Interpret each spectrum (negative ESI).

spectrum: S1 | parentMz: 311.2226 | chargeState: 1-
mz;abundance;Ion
223.2066;57;C15H27O-
267.2000;24;
267.2356;22;
311.2216;100;C18H31O4- (precursor)
//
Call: Composition C18H31O4-; not identified further. (p = 0.92). It comes off at 12.3 min. Energy setting: 30.

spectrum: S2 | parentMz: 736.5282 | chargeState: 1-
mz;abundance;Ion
175.9154;4;
257.2265;22;C19H29-
301.2174;100;C20H29O2-
302.2197;7;
434.3040;7;C22H45NO5P-
452.3146;26;C22H47NO6P-
558.5958;5;
736.5269;12;C42H75NO7P- (precursor)
//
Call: Tentative composition C42H75NO7P-. It comes off at 13.0 min. Energy setting: 30.

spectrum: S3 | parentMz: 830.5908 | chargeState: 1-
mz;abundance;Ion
168.0429;3;
267.2328;55;C17H31O2-
281.2485;100;C18H33O2-
282.2519;5;
492.3098;5;C24H47NO7P-
756.5543;28;C42H79NO8P-
757.5577;4;
//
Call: Lipid: PC 17:1_18:1 (C43H82NO8P, [M+CH3COO]-). It comes off at 12.4 min. Energy setting: 30.

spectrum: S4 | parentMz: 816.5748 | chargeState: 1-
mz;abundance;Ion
169.1562;5;
253.0277;5;C11H10O5P-
267.2331;57;C17H31O2-
281.2484;100;C18H33O2-
282.2534;6;
294.2863;6;
537.1891;7;
756.5571;32;
//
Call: Fragments are those of a phosphatidylcholine. Mass fits PC 17:1_18:1, C43H82NO8P, as [M+HCOO]-. Double-bond positions are not determined. It comes off at 12.3 min. Energy setting: 30.

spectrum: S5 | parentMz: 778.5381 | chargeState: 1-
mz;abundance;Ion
140.0121;4;C2H7NO4P-
196.0387;3;
295.2641;43;C19H35O2-
296.2674;3;
303.2329;100;C20H31O2-
304.2374;7;
492.3109;5;C24H47NO7P-
778.5380;9;C44H77NO8P- (precursor)
//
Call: [M-H]- of PE 19:1_20:4, C44H78NO8P (rule-based lipid annotation). It comes off at 12.8 min. Energy setting: 30.

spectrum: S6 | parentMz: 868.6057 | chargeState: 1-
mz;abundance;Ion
168.0436;3;
283.2643;36;C18H35O2-
284.2685;3;
303.2328;100;C20H31O2-
304.2362;6;
508.3401;5;C25H51NO7P-
794.5712;23;C45H81NO8P-
//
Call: [M+CH3COO]- of PC 18:0_20:4, C46H84NO8P (rule-based lipid annotation). It comes off at 12.9 min. Energy setting: 30.

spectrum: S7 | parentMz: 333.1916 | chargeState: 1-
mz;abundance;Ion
59.0137;100;C2H3O2-
82.9503;16;
87.0089;31;C3H3O3-
87.8780;17;
87.9234;16;
95.0504;16;C6H7O-
113.0607;24;C6H9O2-
242.1822;16;
333.1940;27;C16H29O7- (precursor)
//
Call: Composition C16H29O7-; not identified further. This ion alone may not settle the call. (p = 0.96). It comes off at 12.8 min. Energy setting: 30.

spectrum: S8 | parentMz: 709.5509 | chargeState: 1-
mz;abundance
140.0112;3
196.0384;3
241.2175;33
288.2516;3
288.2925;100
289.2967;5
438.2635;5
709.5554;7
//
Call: No confident match or formula. It comes off at 12.6 min. Energy setting: 30.

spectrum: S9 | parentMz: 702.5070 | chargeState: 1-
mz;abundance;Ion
140.0116;3;
255.2329;35;C16H31O2-
267.2329;100;C17H31O2-
268.2365;5;
452.2786;4;C21H43NO7P-
702.5087;9;C38H73NO8P- (precursor)
//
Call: phosphatidylethanolamine; PE 16:0_17:1; C38H74NO8P; [M-H]-. Double-bond positions are not determined. It comes off at 13.0 min. Energy setting: 30.

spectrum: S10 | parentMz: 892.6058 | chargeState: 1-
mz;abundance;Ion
121.0290;40;C7H5O2-
224.0695;11;C7H15NO5P-
257.2277;16;C19H29-
267.2325;11;C17H31O2-
281.2495;12;C18H33O2-
301.2168;100;C20H29O2-
302.2225;9;
309.2811;46;
818.5704;25;C47H81NO8P-
//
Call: Level 3: PC 20:1_20:5 | C48H84NO8P | [M+CH3COO]-. It comes off at 12.3 min. Energy setting: 30.

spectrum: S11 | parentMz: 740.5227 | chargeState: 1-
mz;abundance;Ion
140.0112;5;C2H7NO4P-
255.2328;34;C16H31O2-
279.2322;4;
305.2485;100;C20H33O2-
306.2523;7;
452.2790;4;C21H43NO7P-
740.5234;8;C41H75NO8P- (precursor)
//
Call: Level 3: PE 16:0_20:3 | C41H76NO8P | [M-H]-. Chain lengths come from the fragments; sn-positions and double-bond positions are open. It comes off at 12.7 min. Energy setting: 30.

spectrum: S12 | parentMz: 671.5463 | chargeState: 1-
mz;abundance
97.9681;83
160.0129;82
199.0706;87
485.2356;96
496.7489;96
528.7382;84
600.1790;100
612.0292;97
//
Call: No annotation. It comes off at 12.4 min. Energy setting: 30.

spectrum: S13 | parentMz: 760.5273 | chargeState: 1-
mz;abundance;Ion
179.1197;6;
196.0385;7;C5H11NO5P-
203.1795;8;
253.2170;69;C16H29O2-
257.2286;20;
279.2330;26;C18H31O2-
280.2365;20;
301.2173;100;C20H29O2-
302.0243;5;
302.2224;7;
350.2119;5;C23H28NO2-
458.3039;6;C24H45NO5P-
476.3161;21;
604.1487;6;
736.8204;6;
//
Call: C44H75NO7P-; most likely C44H76NO7P as [M-H]-. No structure assigned. Likely class: Glycerophospholipids. (p = 0.94). It comes off at 13.0 min. Energy setting: 30.

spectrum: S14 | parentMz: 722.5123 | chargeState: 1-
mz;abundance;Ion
76.9715;7;
204.1136;6;
231.2133;9;
275.2017;100;C18H27O2-
303.2340;7;
464.3112;20;
485.4063;6;
618.5906;6;
722.5096;7;C41H73NO7P- (precursor)
//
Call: C41H73NO7P-; most likely C41H74NO7P as [M-H]-. No structure assigned. Likely class: Glycerophospholipids. (p = 0.98). It comes off at 12.9 min. Energy setting: 30.

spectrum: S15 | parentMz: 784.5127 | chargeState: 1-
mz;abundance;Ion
255.2323;5;C16H31O2-
267.2334;15;C17H31O2-
279.2328;100;C18H31O2-
280.2355;14;
295.2645;4;C19H35O2-
296.2693;4;
522.3190;5;C25H49NO8P-
702.5055;4;
//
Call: C42H75NO10P-; most likely C42H76NO10P as [M-H]-. No structure assigned. Likely class: Glycerophospholipids. (p = 0.97). It comes off at 13.1 min. Energy setting: 30.

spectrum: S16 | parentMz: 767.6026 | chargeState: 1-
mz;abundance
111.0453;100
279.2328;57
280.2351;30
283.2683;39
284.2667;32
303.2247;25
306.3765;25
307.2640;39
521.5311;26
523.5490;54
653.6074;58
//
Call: No annotation. It comes off at 12.5 min. Energy setting: 30.

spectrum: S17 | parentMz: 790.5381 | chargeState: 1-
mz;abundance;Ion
140.0122;8;C2H7NO4P-
196.0390;7;
257.2283;19;C19H29-
301.2172;100;C20H29O2-
302.2220;9;
309.2803;80;C20H37O2-
310.2843;5;
506.3268;10;
790.5429;11;C45H77NO8P- (precursor)
//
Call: Lipid: PE 20:1_20:5 (C45H78NO8P, [M-H]-). It comes off at 12.6 min. Energy setting: 30.

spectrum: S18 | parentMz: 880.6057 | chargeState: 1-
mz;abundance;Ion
168.0430;4;C4H11NO4P-
224.0693;3;
259.2428;7;C19H31-
295.2641;43;C19H35O2-
297.2798;4;
301.2171;7;C20H29O2-
303.2329;100;C20H31O2-
304.2361;6;
520.3406;9;C26H51NO7P-
806.5701;26;C46H81NO8P-
807.5737;4;
//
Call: [M+CH3COO]- of PC 19:1_20:4, C47H84NO8P (rule-based lipid annotation). It comes off at 12.7 min. Energy setting: 30.

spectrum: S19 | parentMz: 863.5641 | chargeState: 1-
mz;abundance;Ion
95.9534;6;
101.1394;5;
152.9957;6;C3H6O5P-
156.0556;5;
170.0949;5;
174.0113;5;
241.0119;21;C6H10O8P-
281.2479;34;C18H33O2-
283.2646;29;C18H35O2-
297.0378;6;C9H14O9P-
301.2175;16;C20H29O2-
351.0547;5;
419.2607;10;
581.3107;14;C27H50O11P-
790.5707;9;
863.5654;100;C45H84O13P- (precursor)
//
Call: Level 3: PI 18:0_18:1 | C45H85O13P | [M-H]-. It comes off at 12.6 min. Energy setting: 30.

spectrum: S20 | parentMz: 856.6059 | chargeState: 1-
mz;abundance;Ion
168.0430;3;
279.2330;100;C18H31O2-
280.2364;5;
295.2642;63;C19H35O2-
296.2676;4;
520.3410;5;C26H51NO7P-
782.5708;29;C44H81NO8P-
783.5739;4;
//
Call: Head-group and chain ions give phosphatidylcholine: PC 18:2_19:1, C45H84NO8P, [M+CH3COO]-. It comes off at 13.0 min. Energy setting: 30.

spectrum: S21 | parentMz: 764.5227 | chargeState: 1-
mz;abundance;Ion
140.0116;7;C2H7NO4P-
196.0379;6;C5H11NO5P-
203.1803;4;C15H23-
257.2274;20;C19H29-
283.2641;71;C18H35O2-
284.2676;3;
301.2171;100;C20H29O2-
302.2205;6;
480.3112;11;
764.5236;11;C43H75NO8P- (precursor)
//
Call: phosphatidylethanolamine; PE 18:0_20:5; C43H76NO8P; [M-H]-. It comes off at 12.7 min. Energy setting: 30.

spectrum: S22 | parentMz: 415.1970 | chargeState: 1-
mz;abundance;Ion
50.9242;11;
59.0138;100;C2H3O2-
87.0089;31;C3H3O3-
87.0925;10;
113.0607;12;C6H9O2-
125.8669;11;
210.9168;12;
//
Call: Composition C20H31O9-; not identified further. (p = 0.98). It comes off at 12.5 min. Energy setting: 30.

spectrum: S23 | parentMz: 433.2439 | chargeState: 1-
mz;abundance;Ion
59.0138;100;C2H3O2-
70.0361;19;
80.0045;20;
87.0088;48;C3H3O3-
244.9764;45;
361.2011;18;C21H29O5-
//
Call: Composition C21H37O9-; not identified further. This ion alone may not settle the call. (p = 0.94). It comes off at 12.6 min. Energy setting: 30.

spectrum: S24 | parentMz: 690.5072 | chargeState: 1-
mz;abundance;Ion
140.0117;4;C2H7NO4P-
241.2173;100;C15H29O2-
242.2206;6;
269.2485;68;C17H33O2-
270.2517;4;
466.2939;4;
690.5083;13;C37H73NO8P- (precursor)
//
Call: PE 15:0_17:0, C37H74NO8P, [M-H]-; phosphatidylethanolamine by its class-specific fragments. It comes off at 12.9 min. Energy setting: 30.

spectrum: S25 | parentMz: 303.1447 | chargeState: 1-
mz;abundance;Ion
59.0138;100;C2H3O2-
65.9466;21;
87.0088;36;C3H3O3-
//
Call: Composition C14H23O7-; not identified further. (p = 0.90). It comes off at 12.7 min. Energy setting: 30.

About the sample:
Acquired on: Thermo Orbitrap ID-X Tribrid
Study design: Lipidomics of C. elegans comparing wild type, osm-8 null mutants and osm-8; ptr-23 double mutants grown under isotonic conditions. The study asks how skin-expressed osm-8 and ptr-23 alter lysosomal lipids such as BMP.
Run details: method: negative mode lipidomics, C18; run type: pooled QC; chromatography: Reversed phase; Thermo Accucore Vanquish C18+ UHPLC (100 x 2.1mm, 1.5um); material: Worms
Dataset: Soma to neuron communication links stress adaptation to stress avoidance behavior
